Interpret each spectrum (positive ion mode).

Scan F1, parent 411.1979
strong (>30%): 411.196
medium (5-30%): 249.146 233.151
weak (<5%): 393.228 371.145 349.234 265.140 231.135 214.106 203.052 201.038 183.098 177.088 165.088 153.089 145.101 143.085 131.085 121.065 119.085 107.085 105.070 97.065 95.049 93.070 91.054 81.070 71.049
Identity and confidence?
C19H32NaO8+; most likely C19H32O8 as [M+Na]+. No structure assigned. Eluted at 219 s.
Peak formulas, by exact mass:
  411.196: precursor
  265.140: C13H22NaO4+
  249.146: C13H22NaO3+
  233.151: C13H22NaO2+
  231.135: C13H20NaO2+
  203.052: C6H12NaO6+
  183.098: C8H16NaO3+
  177.088: C9H14NaO2+
  165.088: C8H14NaO2+
  153.089: C7H14NaO2+
  145.101: C11H13+
  143.085: C11H11+
  131.085: C10H11+
  121.065: C8H9O+
  119.085: C9H11+
  107.085: C8H11+
  105.070: C8H9+
  97.065: C6H9O+
  95.049: C6H7O+
  93.070: C7H9+
  91.054: C7H7+
  81.070: C6H9+
  71.049: C4H7O+

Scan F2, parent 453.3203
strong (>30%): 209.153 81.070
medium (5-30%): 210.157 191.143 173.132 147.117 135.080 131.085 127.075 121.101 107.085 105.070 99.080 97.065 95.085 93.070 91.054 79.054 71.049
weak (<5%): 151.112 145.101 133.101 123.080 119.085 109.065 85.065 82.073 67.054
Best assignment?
Ion formula C26H45O6+; adduct and structure open. Eluted at 220 s.
Peak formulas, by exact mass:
  209.153: C13H21O2+
  191.143: C13H19O+
  173.132: C13H17+
  147.117: C11H15+
  145.101: C11H13+
  135.080: C9H11O+
  133.101: C10H13+
  131.085: C10H11+
  127.075: C7H11O2+
  119.085: C9H11+
  109.065: C7H9O+
  107.085: C8H11+
  105.070: C8H9+
  99.080: C6H11O+
  97.065: C6H9O+
  95.085: C7H11+
  93.070: C7H9+
  91.054: C7H7+
  85.065: C5H9O+
  81.070: C6H9+
  79.054: C6H7+
  71.049: C4H7O+

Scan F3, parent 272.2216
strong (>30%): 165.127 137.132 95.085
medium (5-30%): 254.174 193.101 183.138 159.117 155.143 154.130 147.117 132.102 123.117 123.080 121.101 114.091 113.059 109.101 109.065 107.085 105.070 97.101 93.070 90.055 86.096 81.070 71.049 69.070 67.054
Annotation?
Ion formula C15H30NO3+; adduct and structure open. Eluted at 221 s.
Peak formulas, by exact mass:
  183.138: C11H19O2+
  159.117: C12H15+
  155.143: C10H19O+
  147.117: C11H15+
  137.132: C10H17+
  123.117: C9H15+
  123.080: C8H11O+
  113.059: C6H9O2+
  109.101: C8H13+
  109.065: C7H9O+
  107.085: C8H11+
  105.070: C8H9+
  97.101: C7H13+
  95.085: C7H11+
  93.070: C7H9+
  81.070: C6H9+
  71.049: C4H7O+
  69.070: C5H9+
  67.054: C5H7+

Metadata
Organism: Alternaria
Instrument: Q Exactive
Study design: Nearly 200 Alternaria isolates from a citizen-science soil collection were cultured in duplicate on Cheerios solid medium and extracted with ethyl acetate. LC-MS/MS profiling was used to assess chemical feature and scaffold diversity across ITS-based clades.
Time: 3 weeks
Method: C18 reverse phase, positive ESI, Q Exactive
Extract: ethyl acetate
Material: fungal culture extract
Project: Chemical and Genetic Fungal Diversity
Accession: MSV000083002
